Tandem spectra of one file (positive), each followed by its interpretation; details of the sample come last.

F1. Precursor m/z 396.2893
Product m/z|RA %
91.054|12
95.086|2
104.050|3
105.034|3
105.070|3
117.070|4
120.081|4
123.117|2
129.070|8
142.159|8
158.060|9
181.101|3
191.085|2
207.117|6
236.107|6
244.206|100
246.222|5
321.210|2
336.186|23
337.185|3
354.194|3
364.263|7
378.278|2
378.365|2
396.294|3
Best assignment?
Likely formula C26H37NO2 ([M+H]+, ion C26H38NO2+). Confidence 0.91. It comes off at 1693 s.
Peak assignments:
  91.054: C7H7+
  120.081: C8H10N+
  129.070: C10H9+
  142.159: C9H20N+
  158.060: C10H8NO+
  207.117: C16H15+
  244.206: C17H26N+
  246.222: C17H28N+
  364.263: C25H34NO+
  396.294: C26H38NO2+ (precursor)

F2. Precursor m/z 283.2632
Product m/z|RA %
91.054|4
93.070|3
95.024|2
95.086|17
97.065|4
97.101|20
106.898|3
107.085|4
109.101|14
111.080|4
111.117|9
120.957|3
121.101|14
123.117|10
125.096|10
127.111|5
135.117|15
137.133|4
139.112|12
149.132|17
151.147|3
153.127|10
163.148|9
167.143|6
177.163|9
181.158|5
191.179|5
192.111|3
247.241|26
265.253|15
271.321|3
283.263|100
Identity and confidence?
Likely formula C18H34O2 ([M+H]+, ion C18H35O2+). Confidence 0.72. It comes off at 1705 s.
Peak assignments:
  91.054: C7H7+
  93.070: C7H9+
  95.086: C7H11+
  97.065: C6H9O+
  97.101: C7H13+
  107.085: C8H11+
  109.101: C8H13+
  111.080: C7H11O+
  111.117: C8H15+
  121.101: C9H13+
  123.117: C9H15+
  125.096: C8H13O+
  127.111: C8H15O+
  135.117: C10H15+
  137.133: C10H17+
  139.112: C9H15O+
  149.132: C11H17+
  153.127: C10H17O+
  167.143: C11H19O+
  181.158: C12H21O+
  247.241: C18H31+
  265.253: C18H33O+
  283.263: C18H35O2+ (precursor)

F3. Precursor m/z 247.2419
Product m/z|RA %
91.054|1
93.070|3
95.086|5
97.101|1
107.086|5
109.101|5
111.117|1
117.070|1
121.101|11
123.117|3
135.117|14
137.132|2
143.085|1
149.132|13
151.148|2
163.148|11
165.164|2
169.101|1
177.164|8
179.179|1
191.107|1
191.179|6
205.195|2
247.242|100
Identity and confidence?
Ion formula C18H31+; adduct and structure open. Confidence 1.00. It comes off at 1705 s.
Peak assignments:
  91.054: C7H7+
  93.070: C7H9+
  95.086: C7H11+
  97.101: C7H13+
  107.086: C8H11+
  109.101: C8H13+
  111.117: C8H15+
  121.101: C9H13+
  123.117: C9H15+
  135.117: C10H15+
  137.132: C10H17+
  149.132: C11H17+
  151.148: C11H19+
  163.148: C12H19+
  165.164: C12H21+
  177.164: C13H21+
  179.179: C13H23+
  191.179: C14H23+
  205.195: C15H25+
  247.242: C18H31+ (precursor)

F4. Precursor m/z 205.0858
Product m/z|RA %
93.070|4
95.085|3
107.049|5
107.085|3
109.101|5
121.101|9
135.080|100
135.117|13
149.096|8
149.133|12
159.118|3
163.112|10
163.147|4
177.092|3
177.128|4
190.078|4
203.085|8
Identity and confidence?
Ion formula C12H13O3+; adduct and structure open. Confidence 0.94. It comes off at 1712 s.
Peak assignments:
  107.049: C7H7O+
  121.101: C9H13+
  135.080: C9H11O+
  149.096: C10H13O+

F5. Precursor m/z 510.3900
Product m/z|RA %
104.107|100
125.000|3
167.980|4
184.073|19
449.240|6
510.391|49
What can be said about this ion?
LPC O-18:0, C26H56NO6P, [M+H]+ (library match). The spectrum gives chain length, not branching or attachment site. Class: ether lysophosphatidylcholine. It comes off at 1726 s.
Peak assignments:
  104.107: C5H14NO+
  125.000: C2H6O4P+
  184.073: C5H15NO4P+
  510.391: C26H57NO6P+ (precursor)

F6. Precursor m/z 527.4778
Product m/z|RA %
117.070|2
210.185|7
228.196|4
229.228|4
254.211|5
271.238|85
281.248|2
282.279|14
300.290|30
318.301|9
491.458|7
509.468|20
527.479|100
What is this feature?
Likely formula C31H62N2O4 ([M+H]+, ion C31H63N2O4+). Confidence 0.76. It comes off at 1738 s.
Peak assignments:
  210.185: C13H24NO+
  228.196: C13H26NO2+
  229.228: C13H29N2O+
  254.211: C15H28NO2+
  271.238: C15H31N2O2+
  282.279: C18H36NO+
  300.290: C18H38NO2+
  318.301: C18H40NO3+
  491.458: C31H59N2O2+
  509.468: C31H61N2O3+
  527.479: C31H63N2O4+ (precursor)

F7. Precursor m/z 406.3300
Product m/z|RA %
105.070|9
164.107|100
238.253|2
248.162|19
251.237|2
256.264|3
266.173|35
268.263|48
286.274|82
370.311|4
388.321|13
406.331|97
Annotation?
Formula C25H43NO3 ([M+H]+), rings plus double bonds: 5. No structure assigned. It comes off at 1742 s.
Peak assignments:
  105.070: C8H9+
  164.107: C10H14NO+
  268.263: C17H34NO+
  286.274: C17H36NO2+
  388.321: C25H42NO2+
  406.331: C25H44NO3+ (precursor)

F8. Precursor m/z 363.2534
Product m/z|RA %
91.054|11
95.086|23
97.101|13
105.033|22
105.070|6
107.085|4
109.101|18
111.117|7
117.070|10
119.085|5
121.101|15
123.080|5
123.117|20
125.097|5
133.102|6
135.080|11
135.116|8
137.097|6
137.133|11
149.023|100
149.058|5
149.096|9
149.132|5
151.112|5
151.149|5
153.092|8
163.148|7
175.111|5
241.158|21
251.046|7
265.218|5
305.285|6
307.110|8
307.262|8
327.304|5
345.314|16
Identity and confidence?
Likely formula C22H34O4 ([M+H]+, ion C22H35O4+). Class: Benzene and substituted derivatives. Confidence 0.92. It comes off at 1751 s.
Peak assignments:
  91.054: C7H7+
  95.086: C7H11+
  97.101: C7H13+
  105.033: C7H5O+
  105.070: C8H9+
  107.085: C8H11+
  109.101: C8H13+
  111.117: C8H15+
  117.070: C9H9+
  119.085: C9H11+
  121.101: C9H13+
  123.080: C8H11O+
  123.117: C9H15+
  125.097: C8H13O+
  133.102: C10H13+
  135.080: C9H11O+
  135.116: C10H15+
  137.097: C9H13O+
  137.133: C10H17+
  149.023: C8H5O3+
  149.096: C10H13O+
  149.132: C11H17+
  151.112: C10H15O+
  151.149: C11H19+
  153.092: C9H13O2+
  163.148: C12H19+
  175.111: C12H15O+
  307.262: C20H35O2+

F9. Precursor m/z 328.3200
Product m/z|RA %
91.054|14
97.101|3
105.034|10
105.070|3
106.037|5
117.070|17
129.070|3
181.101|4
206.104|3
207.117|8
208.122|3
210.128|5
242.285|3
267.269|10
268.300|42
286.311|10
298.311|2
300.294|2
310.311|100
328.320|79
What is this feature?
Likely formula C20H41NO2 ([M+H]+, ion C20H42NO2+). Confidence 0.81. It comes off at 1754 s.
Peak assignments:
  91.054: C7H7+
  267.269: C18H35O+
  268.300: C18H38N+
  286.311: C18H40NO+
  310.311: C20H40NO+
  328.320: C20H42NO2+ (precursor)
Possible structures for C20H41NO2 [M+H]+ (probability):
  N-[(2S,3R)-3-hydroxyoctadecan-2-yl]acetamide, CCCCCCCCCCCCCCCC(O)C(C)NC(C)=O: 0.10
  N-(18-hydroxyoctadecyl)acetamide, CC(=O)NCCCCCCCCCCCCCCCCCCO: 0.07
  NAE 18:0, CCCCCCCCCCCCCCCCCC(=O)NCCO: 0.04
  none of these: 0.79

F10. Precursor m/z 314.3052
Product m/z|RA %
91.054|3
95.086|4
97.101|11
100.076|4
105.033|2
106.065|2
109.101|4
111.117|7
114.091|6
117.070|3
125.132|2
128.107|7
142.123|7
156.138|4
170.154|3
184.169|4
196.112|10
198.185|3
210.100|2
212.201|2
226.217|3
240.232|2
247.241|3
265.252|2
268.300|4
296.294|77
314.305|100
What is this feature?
Likely formula C19H39NO2 ([M+H]+, ion C19H40NO2+). Confidence 0.96. It comes off at 1760 s.
Peak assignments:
  91.054: C7H7+
  95.086: C7H11+
  97.101: C7H13+
  100.076: C5H10NO+
  109.101: C8H13+
  111.117: C8H15+
  114.091: C6H12NO+
  128.107: C7H14NO+
  142.123: C8H16NO+
  156.138: C9H18NO+
  170.154: C10H20NO+
  184.169: C11H22NO+
  268.300: C18H38N+
  296.294: C19H38NO+
  314.305: C19H40NO2+ (precursor)

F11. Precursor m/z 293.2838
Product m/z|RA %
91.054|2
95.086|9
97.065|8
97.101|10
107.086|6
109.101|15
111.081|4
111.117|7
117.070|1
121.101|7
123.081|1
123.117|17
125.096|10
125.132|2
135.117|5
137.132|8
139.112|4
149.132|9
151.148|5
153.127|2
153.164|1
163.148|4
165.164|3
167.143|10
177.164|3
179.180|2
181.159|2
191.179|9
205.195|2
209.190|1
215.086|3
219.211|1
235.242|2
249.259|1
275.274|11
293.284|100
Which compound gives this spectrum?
Ion formula C20H37O+; adduct and structure open. Confidence 1.00. It comes off at 1773 s.
Peak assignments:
  91.054: C7H7+
  95.086: C7H11+
  97.065: C6H9O+
  97.101: C7H13+
  107.086: C8H11+
  109.101: C8H13+
  111.081: C7H11O+
  111.117: C8H15+
  121.101: C9H13+
  123.081: C8H11O+
  123.117: C9H15+
  125.096: C8H13O+
  125.132: C9H17+
  135.117: C10H15+
  137.132: C10H17+
  139.112: C9H15O+
  149.132: C11H17+
  151.148: C11H19+
  153.127: C10H17O+
  153.164: C11H21+
  163.148: C12H19+
  165.164: C12H21+
  167.143: C11H19O+
  177.164: C13H21+
  179.180: C13H23+
  181.159: C12H21O+
  191.179: C14H23+
  205.195: C15H25+
  209.190: C14H25O+
  219.211: C16H27+
  235.242: C17H31+
  249.259: C18H33+
  275.274: C20H35+
  293.284: C20H37O+ (precursor)

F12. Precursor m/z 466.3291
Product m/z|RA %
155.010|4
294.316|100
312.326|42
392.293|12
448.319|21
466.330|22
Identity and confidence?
Likely formula C23H48NO6P ([M+H]+, ion C23H49NO6P+). Confidence 0.98. It comes off at 1781 s.
Peak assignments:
  294.316: C20H40N+
  312.326: C20H42NO+
  392.293: C20H43NO4P+
  448.319: C23H47NO5P+
  466.330: C23H49NO6P+ (precursor)

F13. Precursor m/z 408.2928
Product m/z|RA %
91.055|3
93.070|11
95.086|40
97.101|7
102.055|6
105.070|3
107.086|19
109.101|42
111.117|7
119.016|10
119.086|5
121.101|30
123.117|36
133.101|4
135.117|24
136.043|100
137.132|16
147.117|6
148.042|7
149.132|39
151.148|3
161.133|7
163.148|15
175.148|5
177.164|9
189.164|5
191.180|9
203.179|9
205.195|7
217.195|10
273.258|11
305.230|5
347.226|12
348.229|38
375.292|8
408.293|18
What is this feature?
Likely formula C24H41NO2S ([M+H]+, ion C24H42NO2S+). Class: Prenol lipids. Confidence 0.93. It comes off at 1823 s.
Peak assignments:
  93.070: C7H9+
  95.086: C7H11+
  97.101: C7H13+
  102.055: C4H8NO2+
  107.086: C8H11+
  109.101: C8H13+
  111.117: C8H15+
  119.016: C4H7O2S+
  119.086: C9H11+
  121.101: C9H13+
  123.117: C9H15+
  133.101: C10H13+
  135.117: C10H15+
  136.043: C4H10NO2S+
  137.132: C10H17+
  147.117: C11H15+
  148.042: C5H10NO2S+
  149.132: C11H17+
  161.133: C12H17+
  163.148: C12H19+
  175.148: C13H19+
  177.164: C13H21+
  189.164: C14H21+
  191.180: C14H23+
  203.179: C15H23+
  205.195: C15H25+
  217.195: C16H25+
  273.258: C20H33+
  305.230: C20H33S+
  347.226: C21H33NOS+•
  408.293: C24H42NO2S+ (precursor)
Possible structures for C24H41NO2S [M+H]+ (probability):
  COC(=O)C(N)CSCC=C(C)CCC=C(C)CCC=C(C)CCC=C(C)C: 0.33
  COC(=O)C(CS)NCC=C(C)CCC=C(C)CCC=C(C)CCC=C(C)C: 0.05
  COC(=O)C(N)CSC(C=C(C)CCC=C(C)C)CC=C(C)CCC=C(C)C: 0.03
  none of these: 0.59

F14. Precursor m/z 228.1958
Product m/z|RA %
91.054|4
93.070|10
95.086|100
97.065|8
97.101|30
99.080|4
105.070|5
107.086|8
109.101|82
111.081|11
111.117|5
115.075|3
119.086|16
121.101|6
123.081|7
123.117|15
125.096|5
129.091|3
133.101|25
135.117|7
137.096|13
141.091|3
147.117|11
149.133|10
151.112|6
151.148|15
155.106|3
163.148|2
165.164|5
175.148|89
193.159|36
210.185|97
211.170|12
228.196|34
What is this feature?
Ion formula C13H26NO2+; adduct and structure open. Confidence 1.00. It comes off at 1836 s.
Peak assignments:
  93.070: C7H9+
  95.086: C7H11+
  97.065: C6H9O+
  97.101: C7H13+
  99.080: C6H11O+
  105.070: C8H9+
  107.086: C8H11+
  109.101: C8H13+
  111.081: C7H11O+
  111.117: C8H15+
  119.086: C9H11+
  121.101: C9H13+
  123.081: C8H11O+
  123.117: C9H15+
  125.096: C8H13O+
  133.101: C10H13+
  135.117: C10H15+
  147.117: C11H15+
  149.133: C11H17+
  151.112: C10H15O+
  151.148: C11H19+
  165.164: C12H21+
  175.148: C13H19+
  193.159: C13H21O+
  210.185: C13H24NO+
  211.170: C13H23O2+
  228.196: C13H26NO2+ (precursor)

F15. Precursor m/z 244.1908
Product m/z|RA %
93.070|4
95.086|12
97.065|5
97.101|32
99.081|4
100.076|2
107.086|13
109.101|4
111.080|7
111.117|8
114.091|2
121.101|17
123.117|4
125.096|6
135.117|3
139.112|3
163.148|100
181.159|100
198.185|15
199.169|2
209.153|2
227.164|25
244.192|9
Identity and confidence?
Ion formula C13H26NO3+; adduct and structure open. Confidence 1.00. It comes off at 1845 s.
Peak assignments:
  93.070: C7H9+
  95.086: C7H11+
  97.065: C6H9O+
  97.101: C7H13+
  107.086: C8H11+
  109.101: C8H13+
  111.080: C7H11O+
  111.117: C8H15+
  121.101: C9H13+
  123.117: C9H15+
  125.096: C8H13O+
  163.148: C12H19+
  181.159: C12H21O+
  198.185: C12H24NO+
  227.164: C13H23O3+
  244.192: C13H26NO3+ (precursor)

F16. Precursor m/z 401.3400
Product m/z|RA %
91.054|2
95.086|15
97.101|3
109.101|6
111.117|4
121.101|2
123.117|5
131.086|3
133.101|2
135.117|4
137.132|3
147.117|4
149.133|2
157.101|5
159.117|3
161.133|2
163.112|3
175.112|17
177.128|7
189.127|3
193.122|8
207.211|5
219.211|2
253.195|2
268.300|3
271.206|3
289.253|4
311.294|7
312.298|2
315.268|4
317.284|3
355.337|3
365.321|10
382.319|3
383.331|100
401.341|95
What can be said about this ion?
Ion formula C27H45O2+; adduct and structure open. Class: Steroids and steroid derivatives. Confidence 1.00. It comes off at 1859 s.
Peak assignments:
  95.086: C7H11+
  109.101: C8H13+
  123.117: C9H15+
  147.117: C11H15+
  157.101: C12H13+
  175.112: C12H15O+
  177.128: C12H17O+
  193.122: C12H17O2+
  207.211: C15H27+
  311.294: C20H39O2+
  365.321: C27H41+
  383.331: C27H43O+
  401.341: C27H45O2+ (precursor)

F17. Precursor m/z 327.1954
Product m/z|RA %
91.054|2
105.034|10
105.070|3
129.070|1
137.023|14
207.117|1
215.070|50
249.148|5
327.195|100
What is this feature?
Ion formula C21H27O3+; adduct and structure open. Confidence 1.00. It comes off at 1872 s.
Peak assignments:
  91.054: C7H7+
  105.034: C7H5O+
  105.070: C8H9+
  137.023: C7H5O3+
  215.070: C13H11O3+
  249.148: C15H21O3+
  327.195: C21H27O3+ (precursor)

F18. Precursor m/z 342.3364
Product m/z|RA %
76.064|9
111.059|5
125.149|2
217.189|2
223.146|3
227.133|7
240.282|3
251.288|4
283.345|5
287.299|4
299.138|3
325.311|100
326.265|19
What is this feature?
Ion formula C21H44NO2+; adduct and structure open. Confidence 0.97. It comes off at 1896 s.
Peak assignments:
  325.311: C21H41O2+

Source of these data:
Source: Homo sapiens
Mass spectrometer: LTQ Orbitrap Velos
Preparation in this study: MPLEx chloroform/methanol extraction of cells; lipid (organic) phase dried and analysed by reversed-phase LC-MS/MS on LTQ Orbitrap Velos, positive mode, HSS T3 column.
Material: primary human airway epithelial cells
Time: 12 h
Method: lipidomics, positive mode, LC-MS/MS, LTQ Orbitrap Velos
Treatment: icMERS-CoV infection
Extract: MPLEx chloroform/methanol, lipid phase
Study: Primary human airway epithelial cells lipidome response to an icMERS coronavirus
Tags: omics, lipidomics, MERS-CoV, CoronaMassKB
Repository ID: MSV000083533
